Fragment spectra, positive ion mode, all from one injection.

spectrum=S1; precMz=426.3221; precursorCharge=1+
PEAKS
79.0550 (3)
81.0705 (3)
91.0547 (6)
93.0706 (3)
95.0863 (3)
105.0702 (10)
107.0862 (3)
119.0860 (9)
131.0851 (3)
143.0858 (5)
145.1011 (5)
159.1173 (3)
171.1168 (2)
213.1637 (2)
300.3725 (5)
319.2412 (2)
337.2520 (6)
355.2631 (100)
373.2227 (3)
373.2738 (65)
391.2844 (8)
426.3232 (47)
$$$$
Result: C24H40O5, seen as [M+NH4]+. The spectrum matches cholic acid, CC(CCC(=O)O)C1CCC2C3C(O)CC4CC(O)CCC4(C)C3CC(O)C12C (MSI level 2). Stereochemistry is not determined. Compound class: Lipids and lipid-like molecules > Steroids and steroid derivatives. tR 4.3 min.
Peak formulas, by exact mass: 426.3232 precursor; 373.2738 C24H37O3+ (2 H2O + NH3 lost); 355.2631 C24H35O2+ (H9NO3 lost); 337.2520 C24H33O+ (H11NO4 lost); 213.1637 C16H21+; 171.1168 C13H15+; 159.1173 C12H15+; 145.1011 C11H13+; 143.0858 C11H11+; 131.0851 C10H11+; 119.0860 C9H11+; 107.0862 C8H11+; 105.0702 C8H9+; 95.0863 C7H11+; 93.0706 C7H9+; 91.0547 C7H7+; 81.0705 C6H9+; 79.0550 C6H7+

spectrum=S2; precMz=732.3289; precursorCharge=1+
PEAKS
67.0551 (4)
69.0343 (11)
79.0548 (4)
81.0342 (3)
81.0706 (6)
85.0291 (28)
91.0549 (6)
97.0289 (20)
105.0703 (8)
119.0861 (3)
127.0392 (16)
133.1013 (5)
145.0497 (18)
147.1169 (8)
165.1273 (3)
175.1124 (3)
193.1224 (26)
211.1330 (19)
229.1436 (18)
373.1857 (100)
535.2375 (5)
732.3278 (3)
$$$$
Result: Likely formula C30H50O19 ([M+NH4]+, ion C30H54NO19+). Confidence 0.90. tR 4.3 min.
Peak formulas, by exact mass: 732.3278 precursor; 535.2375 C24H39O13+ (C6H15NO6 lost); 373.1857 C18H29O8+; 229.1436 C12H21O4+; 211.1330 C12H19O3+; 193.1224 C12H17O2+; 147.1169 C11H15+; 145.0497 C6H9O4+; 133.1013 C10H13+; 127.0392 C6H7O3+; 105.0703 C8H9+; 97.0289 C5H5O2+; 91.0549 C7H7+; 85.0291 C4H5O2+; 81.0706 C6H9+; 79.0548 C6H7+; 69.0343 C4H5O+; 67.0551 C5H7+

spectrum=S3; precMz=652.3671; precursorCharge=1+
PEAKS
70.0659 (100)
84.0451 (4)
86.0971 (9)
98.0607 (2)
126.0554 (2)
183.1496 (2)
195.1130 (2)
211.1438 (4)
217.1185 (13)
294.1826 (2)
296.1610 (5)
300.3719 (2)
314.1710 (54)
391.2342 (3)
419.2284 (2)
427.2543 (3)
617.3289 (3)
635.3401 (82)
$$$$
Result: Likely formula C30H46N6O9 ([M+NH4]+, ion C30H50N7O9+). Class: Polypeptides. Confidence 0.99. tR 4.3 min.
Chance of each structure for C30H46N6O9 [M+NH4]+: CC(C)CC(NC(=O)C1CCCN1C(=O)C1CCC(=O)N1)C(=O)N1CCCC1C(=O)N1CCCC1C(=O)NC(C(=O)O)C(C)O (in silico) (0.07); CCC(C)C(NC(=O)C1CCCN1C(=O)C1CCC(=O)N1)C(=O)N1CCCC1C(=O)N1CCCC1C(=O)NC(C(=O)O)C(C)O (in silico) (0.03); not listed (0.90)
Peak formulas, by exact mass: 635.3401 C30H47N6O9+ (NH3 lost); 314.1710 C14H24N3O5+; 296.1610 C14H22N3O4+; 217.1185 C9H17N2O4+; 211.1438 C11H19N2O2+; 86.0971 C5H12N+; 84.0451 C4H6NO+; 70.0659 C4H8N+

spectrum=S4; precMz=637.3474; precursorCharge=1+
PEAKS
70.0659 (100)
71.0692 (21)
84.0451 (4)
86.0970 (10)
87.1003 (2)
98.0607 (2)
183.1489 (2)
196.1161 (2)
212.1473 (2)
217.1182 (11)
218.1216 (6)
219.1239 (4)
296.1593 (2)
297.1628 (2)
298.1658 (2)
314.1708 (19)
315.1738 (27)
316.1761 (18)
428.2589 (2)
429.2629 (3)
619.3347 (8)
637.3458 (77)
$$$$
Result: Formula only (level 4): C29H45FN8O7, [M+H]+. tR 4.3 min.
Peak formulas, by exact mass: 637.3458 precursor; 619.3347 C29H44FN8O6+ (H2O lost); 314.1708 C14H24N3O5+; 217.1182 C9H17N2O4+; 86.0970 C5H12N+; 70.0659 C4H8N+

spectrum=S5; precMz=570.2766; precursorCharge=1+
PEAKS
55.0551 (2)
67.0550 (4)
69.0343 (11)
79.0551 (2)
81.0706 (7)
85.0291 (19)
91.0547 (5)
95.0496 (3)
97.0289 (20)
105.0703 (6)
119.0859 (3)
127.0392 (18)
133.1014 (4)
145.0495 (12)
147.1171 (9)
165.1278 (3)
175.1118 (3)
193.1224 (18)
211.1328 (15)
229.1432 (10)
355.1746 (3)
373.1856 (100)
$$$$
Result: Likely formula C24H40O14 ([M+NH4]+, ion C24H44NO14+). Confidence 0.99. tR 4.4 min.
Peak formulas, by exact mass: 373.1856 C18H29O8+ (C6H15NO6 lost); 229.1432 C12H21O4+; 211.1328 C12H19O3+; 193.1224 C12H17O2+; 147.1171 C11H15+; 145.0495 C6H9O4+; 133.1014 C10H13+; 127.0392 C6H7O3+; 105.0703 C8H9+; 97.0289 C5H5O2+; 91.0547 C7H7+; 85.0291 C4H5O2+; 81.0706 C6H9+; 69.0343 C4H5O+; 67.0550 C5H7+

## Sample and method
Species: Homo sapiens
Instrument: Thermo Q Exactive HF hybrid Orbitrap
This injection: clinical group: peanut allergic; material: feces; time: infancy; chromatography: HILIC; SeQuant ZIC-pHILIC (150 x 2.1 mm,5um); allergic infant: Allergic infant
Dataset: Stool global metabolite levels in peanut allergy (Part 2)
